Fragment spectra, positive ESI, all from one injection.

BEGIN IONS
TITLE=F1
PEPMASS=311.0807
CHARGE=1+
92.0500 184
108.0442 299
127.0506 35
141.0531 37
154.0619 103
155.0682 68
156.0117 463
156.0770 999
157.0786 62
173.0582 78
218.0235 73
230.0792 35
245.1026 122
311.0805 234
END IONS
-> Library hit: Sulfadimethoxine; C12H14N4O4S; [M+H]+; COc1cc(NS(=O)(=O)c2ccc(N)cc2)nc(OC)n1. Alternative with the same formula: Sulfadoxine (COc1ncnc(NS(=O)(=O)c2ccc(N)cc2)c1OC). Retention 4.5 min.
Annotated peaks: 311.0805: C12H15N4O4S+ (precursor); 245.1026: C12H13N4O2+ loss of H2O2S; 218.0235: C6H8N3O4S+ loss of C6H7N; 156.0770: C6H10N3O2+; 156.0117: C6H6NO2S+; 154.0619: C6H8N3O2+; 127.0506: C5H7N2O2+; 108.0442: C6H6NO+; 92.0500: C6H6N+

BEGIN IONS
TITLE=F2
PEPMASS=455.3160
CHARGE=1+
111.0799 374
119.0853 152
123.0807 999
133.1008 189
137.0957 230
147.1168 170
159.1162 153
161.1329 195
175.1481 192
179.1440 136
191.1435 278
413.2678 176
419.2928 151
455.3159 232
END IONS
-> Ion formula C29H43O4+; adduct and structure open. (p = 0.92). Retention 6.3 min.
Annotated peaks: 455.3159: C29H43O4+ (precursor); 419.2928: C29H39O2+ loss of 2 H2O; 413.2678: C26H37O4+ loss of C3H6; 191.1435: C13H19O+; 179.1440: C12H19O+; 175.1481: C13H19+; 161.1329: C12H17+; 159.1162: C12H15+; 147.1168: C11H15+; 137.0957: C9H13O+; 133.1008: C10H13+; 123.0807: C8H11O+; 119.0853: C9H11+; 111.0799: C7H11O+

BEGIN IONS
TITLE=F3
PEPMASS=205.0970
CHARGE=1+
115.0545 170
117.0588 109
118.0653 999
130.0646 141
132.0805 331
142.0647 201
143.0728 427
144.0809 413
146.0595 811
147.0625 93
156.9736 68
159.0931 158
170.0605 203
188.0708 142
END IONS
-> Neutral formula C11H12N2O2 ([M+H]+); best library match Tryptophan, SMILES NC(Cc1c[nH]c2ccccc12)C(=O)O. Retention 2.9 min.
Annotated peaks: 188.0708: C11H10NO2+ loss of NH3; 170.0605: C11H8NO+ loss of H2O + NH3; 146.0595: C9H8NO+ loss of C2H5NO; 144.0809: C10H10N+ loss of CH3NO2; 143.0728: C10H9N+•; 142.0647: C10H8N+ loss of CH5NO2; 132.0805: C9H10N+ (piece *Cc1c[nH]c2ccccc12); 130.0646: C9H8N+ indolylmethyl (quinolinium); 118.0653: C8H8N+ (piece *c1c[nH]c2ccccc12); 115.0545: C9H7+ loss of C2H6N2O2

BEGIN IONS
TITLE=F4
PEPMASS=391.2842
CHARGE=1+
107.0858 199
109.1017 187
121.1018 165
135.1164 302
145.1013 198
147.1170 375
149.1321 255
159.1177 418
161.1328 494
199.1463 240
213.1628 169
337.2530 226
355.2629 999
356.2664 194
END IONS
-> Ion C24H39O4+, likely [M+H]+ of C24H38O4; structure open. (p = 0.79). Retention 5.4 min.
Annotated peaks: 355.2629: C24H35O2+ loss of 2 H2O; 337.2530: C24H33O+ loss of 3 H2O; 213.1628: C16H21+; 161.1328: C12H17+; 159.1177: C12H15+; 149.1321: C11H17+; 147.1170: C11H15+; 145.1013: C11H13+; 135.1164: C10H15+; 121.1018: C9H13+; 109.1017: C8H13+; 107.0858: C8H11+
Chance of each structure: CC(CCC(=O)O)C1CCC2C3CC(=O)C4CC(O)CCC4(C)C3CCC12C as [M+H]+ (0.16); 3beta,7beta-Dihydroxychol-5-en-24-oic Acid, CC(CCC(=O)O)C1CCC2C3C(O)C=C4CC(O)CCC4(C)C3CCC12C as [M+H]+ (0.06); Muricholic acid, CC(CCC(=O)O)C1CCC2C3C(O)C(O)C4CC(O)CCC4(C)C3CCC12C as [M+H-H2O]+ (0.04); 12alpha-hydroxy-3-oxo-5beta-cholan-24-oate, CC(CCC(=O)O)C1CCC2C3CCC4CC(=O)CCC4(C)C3CC(O)C12C as [M+H]+ (0.04); none of these (0.70)

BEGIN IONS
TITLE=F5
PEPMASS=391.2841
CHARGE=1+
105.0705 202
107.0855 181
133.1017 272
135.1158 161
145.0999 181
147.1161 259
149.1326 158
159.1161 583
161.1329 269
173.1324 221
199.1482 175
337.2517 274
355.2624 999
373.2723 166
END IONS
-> Ion C24H39O4+, likely [M+H]+ of C24H38O4; structure open. (p = 0.80). Retention 5.5 min.
Annotated peaks: 373.2723: C24H37O3+ loss of H2O; 355.2624: C24H35O2+ loss of 2 H2O; 337.2517: C24H33O+ loss of 3 H2O; 199.1482: C15H19+; 173.1324: C13H17+; 161.1329: C12H17+; 159.1161: C12H15+; 149.1326: C11H17+; 147.1161: C11H15+; 135.1158: C10H15+; 133.1017: C10H13+; 107.0855: C8H11+; 105.0705: C8H9+
Chance of each structure: CC(CCC(=O)O)C1CCC2C3CC(=O)C4CC(O)CCC4(C)C3CCC12C as [M+H]+ (0.16); 3beta,7beta-Dihydroxychol-5-en-24-oic Acid, CC(CCC(=O)O)C1CCC2C3C(O)C=C4CC(O)CCC4(C)C3CCC12C as [M+H]+ (0.06); Muricholic acid, CC(CCC(=O)O)C1CCC2C3C(O)C(O)C4CC(O)CCC4(C)C3CCC12C as [M+H-H2O]+ (0.04); 12alpha-hydroxy-3-oxo-5beta-cholan-24-oate, CC(CCC(=O)O)C1CCC2C3CCC4CC(=O)CCC4(C)C3CC(O)C12C as [M+H]+ (0.04); none of these (0.70)

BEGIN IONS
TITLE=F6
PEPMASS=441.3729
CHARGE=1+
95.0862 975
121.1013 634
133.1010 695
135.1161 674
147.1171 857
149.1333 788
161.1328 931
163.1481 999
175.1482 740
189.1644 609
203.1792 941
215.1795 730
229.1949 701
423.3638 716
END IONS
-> Ion formula C30H49O2+; adduct and structure open. (p = 1.00). Retention 7.6 min.
Annotated peaks: 423.3638: C30H47O+ loss of H2O; 229.1949: C17H25+; 215.1795: C16H23+; 203.1792: C15H23+; 189.1644: C14H21+; 175.1482: C13H19+; 163.1481: C12H19+; 161.1328: C12H17+; 149.1333: C11H17+; 147.1171: C11H15+; 135.1161: C10H15+; 133.1010: C10H13+; 121.1013: C9H13+; 95.0862: C7H11+

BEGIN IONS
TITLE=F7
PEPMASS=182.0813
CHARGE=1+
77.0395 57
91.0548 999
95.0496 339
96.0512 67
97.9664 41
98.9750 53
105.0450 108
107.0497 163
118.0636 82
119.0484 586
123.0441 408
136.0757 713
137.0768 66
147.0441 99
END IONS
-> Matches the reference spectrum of Tyrosine. Formula C9H11NO3, ion [M+H]+, structure NC(Cc1ccc(O)cc1)C(=O)O. The spectrum does not separate it from 3-Hydroxyphenylalanine (NC(Cc1cccc(O)c1)C(=O)O). Retention 0.4 min.
Annotated peaks: 147.0441: C9H7O2+ loss of H2O + NH3; 136.0757: C8H10NO+ loss of CH2O2; 123.0441: C7H7O2+ loss of C2H5NO; 119.0484: C8H7O+ loss of CH5NO2; 107.0497: C7H7O+ loss of C2H5NO2; 95.0496: C6H7O+ loss of C3H5NO2; 91.0548: C7H7+ loss of C2H5NO3; 77.0395: C6H5+

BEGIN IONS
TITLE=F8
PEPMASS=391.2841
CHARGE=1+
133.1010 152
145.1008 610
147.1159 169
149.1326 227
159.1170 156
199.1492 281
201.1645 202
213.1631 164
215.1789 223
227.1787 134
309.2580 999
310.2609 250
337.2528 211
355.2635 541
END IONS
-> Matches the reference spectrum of 12-Ketolithocholic acid. Formula C24H38O4, ion [M+H]+, structure CC(CCC(=O)O)C1CCC2C3CCC4CC(O)CCC4(C)C3CC(=O)C12C. Retention 6.2 min.
Annotated peaks: 355.2635: C24H35O2+ loss of 2 H2O; 337.2528: C24H33O+ loss of 3 H2O; 309.2580: C23H33+ loss of CH6O4; 227.1787: C17H23+; 215.1789: C16H23+; 213.1631: C16H21+; 201.1645: C15H21+; 159.1170: C12H15+; 149.1326: C11H17+; 147.1159: C11H15+; 145.1008: C11H13+; 133.1010: C10H13+

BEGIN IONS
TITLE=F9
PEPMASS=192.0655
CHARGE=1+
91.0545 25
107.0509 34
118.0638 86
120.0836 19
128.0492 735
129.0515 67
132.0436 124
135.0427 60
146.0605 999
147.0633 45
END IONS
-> [M+H]+ of (2-oxo-2,3-dihydro-1H-indol-3-yl)acetic acid (C10H9NO3); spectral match. O=C(O)CC1C(O)=Nc2ccccc21 Could also be 2-oxo-1,2,3,4-tetrahydroquinoline-4-carboxylic acid (O=C1CC(C(=O)O)c2ccccc2N1). Retention 3.6 min.
Annotated peaks: 146.0605: C9H8NO+ loss of CH2O2; 132.0436: C8H6NO+ loss of C2H4O2; 128.0492: C9H6N+ loss of CH2O2 + H2O; 91.0545: C7H7+

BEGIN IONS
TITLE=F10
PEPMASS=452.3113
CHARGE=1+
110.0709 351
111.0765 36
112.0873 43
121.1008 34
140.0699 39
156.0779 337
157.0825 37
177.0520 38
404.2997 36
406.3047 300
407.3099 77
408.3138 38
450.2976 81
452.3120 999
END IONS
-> Ion C24H42N3O5+, likely [M+H]+ of C24H41N3O5; structure open. (p = 0.93). Retention 4.9 min.
Annotated peaks: 452.3120: C24H42N3O5+ (precursor); 140.0699: C7H10NO2+; 121.1008: C9H13+; 112.0873: C5H10N3+; 110.0709: C5H8N3+
Chance of each structure for C24H41N3O5 [M+H]+: O=C(O)CCCCCCCCCCCCCCCCC(=O)NC(Cc1cnc[nH]1)C(=O)O (in silico) (0.12); O=C(CCCCCCCC1OC1CCCCCCCCO)NC(Cc1cnc[nH]1)C(=O)O (in silico) (0.04); none of these (0.84)

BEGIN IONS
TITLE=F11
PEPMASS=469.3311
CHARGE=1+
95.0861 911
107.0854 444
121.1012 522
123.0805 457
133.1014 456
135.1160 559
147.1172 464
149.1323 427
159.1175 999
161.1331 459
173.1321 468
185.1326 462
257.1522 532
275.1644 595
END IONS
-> Ion formula C30H45O4+; adduct and structure open. (p = 1.00). Retention 6.1 min.
Annotated peaks: 275.1644: C17H23O3+; 185.1326: C14H17+; 173.1321: C13H17+; 161.1331: C12H17+; 159.1175: C12H15+; 149.1323: C11H17+; 147.1172: C11H15+; 135.1160: C10H15+; 133.1014: C10H13+; 123.0805: C8H11O+; 121.1012: C9H13+; 107.0854: C8H11+; 95.0861: C7H11+

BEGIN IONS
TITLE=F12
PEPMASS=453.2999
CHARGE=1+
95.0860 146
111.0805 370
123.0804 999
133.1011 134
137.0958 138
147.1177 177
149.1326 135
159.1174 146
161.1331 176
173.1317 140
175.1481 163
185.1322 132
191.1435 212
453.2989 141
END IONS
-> Ion C29H41O4+, likely [M+H]+ of C29H40O4; structure open. (p = 0.85). Retention 6.8 min.
Annotated peaks: 453.2989: C29H41O4+ (precursor); 191.1435: C13H19O+; 185.1322: C14H17+; 175.1481: C13H19+; 173.1317: C13H17+; 161.1331: C12H17+; 159.1174: C12H15+; 149.1326: C11H17+; 147.1177: C11H15+; 137.0958: C9H13O+; 133.1011: C10H13+; 123.0804: C8H11O+; 111.0805: C7H11O+; 95.0860: C7H11+

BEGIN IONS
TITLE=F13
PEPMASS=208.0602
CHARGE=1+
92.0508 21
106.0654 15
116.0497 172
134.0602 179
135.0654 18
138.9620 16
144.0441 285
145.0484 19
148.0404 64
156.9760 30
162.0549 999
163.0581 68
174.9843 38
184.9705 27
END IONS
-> Ion C10H10NO4+, likely [M+H]+ of C10H9NO4; structure open. (p = 1.00). Retention 3.3 min.
Annotated peaks: 162.0549: C9H8NO2+ loss of CH2O2; 144.0441: C9H6NO+ loss of CH2O2 + H2O; 134.0602: C8H8NO+ loss of C2H2O3; 116.0497: C8H6N+ loss of C2H4O4
Chance of each structure for C10H9NO4 [M+H]+: 2-(7-hydroxy-2-oxo-1,3-dihydroindol-3-yl)acetic acid, O=C(O)CC1C(=O)Nc2c(O)cccc21 (0.14); 2-(6-hydroxy-2-oxo-1,3-dihydroindol-3-yl)acetic acid, O=C(O)CC1C(=O)Nc2cc(O)ccc21 (0.05); 2-(5-hydroxy-2-oxo-1,3-dihydroindol-3-yl)acetic acid, O=C(O)CC1C(=O)Nc2ccc(O)cc21 (in silico) (0.03); none of these (0.78)

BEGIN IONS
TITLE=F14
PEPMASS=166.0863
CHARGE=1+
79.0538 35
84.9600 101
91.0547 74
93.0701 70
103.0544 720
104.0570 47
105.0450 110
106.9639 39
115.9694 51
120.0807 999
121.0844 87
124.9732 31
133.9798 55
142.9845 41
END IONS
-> C9H11NO2, seen as [M+H]+; assigned to Phenylalanine, NC(Cc1ccccc1)C(=O)O. (p = 0.91). Retention 1.1 min.
Annotated peaks: 120.0807: C8H10N+ phenylalanine immonium; 103.0544: C8H7+ loss of CH5NO2; 93.0701: C7H9+ (piece *Cc1ccccc1); 91.0547: C7H7+ benzyl/tropylium
Chance of each structure for C9H11NO2 [M+H]+: Phenylalanine, NC(Cc1ccccc1)C(=O)O (0.91); none of these (0.09)

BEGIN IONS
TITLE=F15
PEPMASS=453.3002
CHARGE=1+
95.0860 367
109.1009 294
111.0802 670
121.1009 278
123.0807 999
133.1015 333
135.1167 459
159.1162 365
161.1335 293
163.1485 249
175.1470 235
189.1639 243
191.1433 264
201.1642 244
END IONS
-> Tentative composition C29H41O4+. (p = 0.69). Retention 6.8 min.
Annotated peaks: 201.1642: C15H21+; 191.1433: C13H19O+; 189.1639: C14H21+; 163.1485: C12H19+; 159.1162: C12H15+; 135.1167: C10H15+; 133.1015: C10H13+; 123.0807: C8H11O+; 121.1009: C9H13+; 111.0802: C7H11O+; 109.1009: C8H13+; 95.0860: C7H11+

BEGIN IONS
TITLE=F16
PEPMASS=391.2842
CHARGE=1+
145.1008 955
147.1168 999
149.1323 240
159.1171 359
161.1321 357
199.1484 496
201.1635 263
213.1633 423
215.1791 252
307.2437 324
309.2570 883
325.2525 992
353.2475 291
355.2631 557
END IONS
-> Tentative: 12-Ketolithocholic acid (C24H38O4, [M+H]+), CC(CCC(=O)O)C1CCC2C3CCC4CC(O)CCC4(C)C3CC(=O)C12C, or a close isomer. Retention 6.2 min.
Annotated peaks: 355.2631: C24H35O2+ loss of 2 H2O; 309.2570: C23H33+ loss of CH6O4; 215.1791: C16H23+; 213.1633: C16H21+; 201.1635: C15H21+; 199.1484: C15H19+; 161.1321: C12H17+; 159.1171: C12H15+; 149.1323: C11H17+; 147.1168: C11H15+; 145.1008: C11H13+

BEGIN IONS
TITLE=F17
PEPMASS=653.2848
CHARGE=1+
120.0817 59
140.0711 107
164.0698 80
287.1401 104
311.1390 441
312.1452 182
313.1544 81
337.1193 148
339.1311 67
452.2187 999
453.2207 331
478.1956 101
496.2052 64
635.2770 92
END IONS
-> Best formula C28H38F2N8O8 as [M+H]+; not identified further. Retention 3.9 min.
Annotated peaks: 635.2770: C28H37F2N8O7+ loss of H2O

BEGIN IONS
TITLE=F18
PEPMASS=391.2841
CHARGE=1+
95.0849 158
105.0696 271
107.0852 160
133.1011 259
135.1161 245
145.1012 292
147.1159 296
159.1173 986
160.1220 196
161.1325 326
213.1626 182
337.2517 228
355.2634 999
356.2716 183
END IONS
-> Ion C24H39O4+, likely [M+H]+ of C24H38O4; structure open. (p = 0.79). Retention 5.5 min.
Annotated peaks: 356.2716: C24H36O2+•; 355.2634: C24H35O2+ loss of 2 H2O; 337.2517: C24H33O+ loss of 3 H2O; 161.1325: C12H17+; 159.1173: C12H15+; 147.1159: C11H15+; 145.1012: C11H13+; 135.1161: C10H15+; 133.1011: C10H13+; 107.0852: C8H11+; 105.0696: C8H9+; 95.0849: C7H11+
Chance of each structure: CC(CCC(=O)O)C1CCC2C3CC(=O)C4CC(O)CCC4(C)C3CCC12C as [M+H]+ (0.16); 3beta,7beta-Dihydroxychol-5-en-24-oic Acid, CC(CCC(=O)O)C1CCC2C3C(O)C=C4CC(O)CCC4(C)C3CCC12C as [M+H]+ (0.06); Muricholic acid, CC(CCC(=O)O)C1CCC2C3C(O)C(O)C4CC(O)CCC4(C)C3CCC12C as [M+H-H2O]+ (0.04); 12alpha-hydroxy-3-oxo-5beta-cholan-24-oate, CC(CCC(=O)O)C1CCC2C3CCC4CC(=O)CCC4(C)C3CC(O)C12C as [M+H]+ (0.04); none of these (0.70)

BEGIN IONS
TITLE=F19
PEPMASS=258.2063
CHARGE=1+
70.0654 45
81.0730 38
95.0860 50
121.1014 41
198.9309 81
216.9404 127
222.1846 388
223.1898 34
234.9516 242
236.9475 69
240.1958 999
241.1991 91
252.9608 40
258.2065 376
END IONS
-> Ion C14H28NO3+, likely [M+H]+ of C14H27NO3; structure open. (p = 0.97). Retention 3.7 min.
Annotated peaks: 258.2065: C14H28NO3+ (precursor); 240.1958: C14H26NO2+ loss of H2O; 222.1846: C14H24NO+ loss of 2 H2O; 121.1014: C9H13+; 95.0860: C7H11+; 70.0654: C4H8N+

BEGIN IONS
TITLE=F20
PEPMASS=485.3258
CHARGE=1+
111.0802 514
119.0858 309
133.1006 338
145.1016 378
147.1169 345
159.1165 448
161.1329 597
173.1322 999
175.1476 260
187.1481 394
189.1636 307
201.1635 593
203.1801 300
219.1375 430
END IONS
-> Ion C30H45O5+, likely [M+H]+ of C30H44O5; structure open. Likely class: Prenol lipids. (p = 0.82). Retention 5.5 min.
Annotated peaks: 219.1375: C14H19O2+; 203.1801: C15H23+; 201.1635: C15H21+; 189.1636: C14H21+; 187.1481: C14H19+; 175.1476: C13H19+; 173.1322: C13H17+; 161.1329: C12H17+; 159.1165: C12H15+; 147.1169: C11H15+; 145.1016: C11H13+; 133.1006: C10H13+; 119.0858: C9H11+; 111.0802: C7H11O+

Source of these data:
Organism: Mus musculus
Mass spectrometer: maXis
Preparation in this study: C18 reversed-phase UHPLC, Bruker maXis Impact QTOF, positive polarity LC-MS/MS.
Study design: Untargeted LC-MS/MS metabolomics of mouse samples from a study of type I and type II natural killer T cells in non-alcoholic steatohepatitis.
Method: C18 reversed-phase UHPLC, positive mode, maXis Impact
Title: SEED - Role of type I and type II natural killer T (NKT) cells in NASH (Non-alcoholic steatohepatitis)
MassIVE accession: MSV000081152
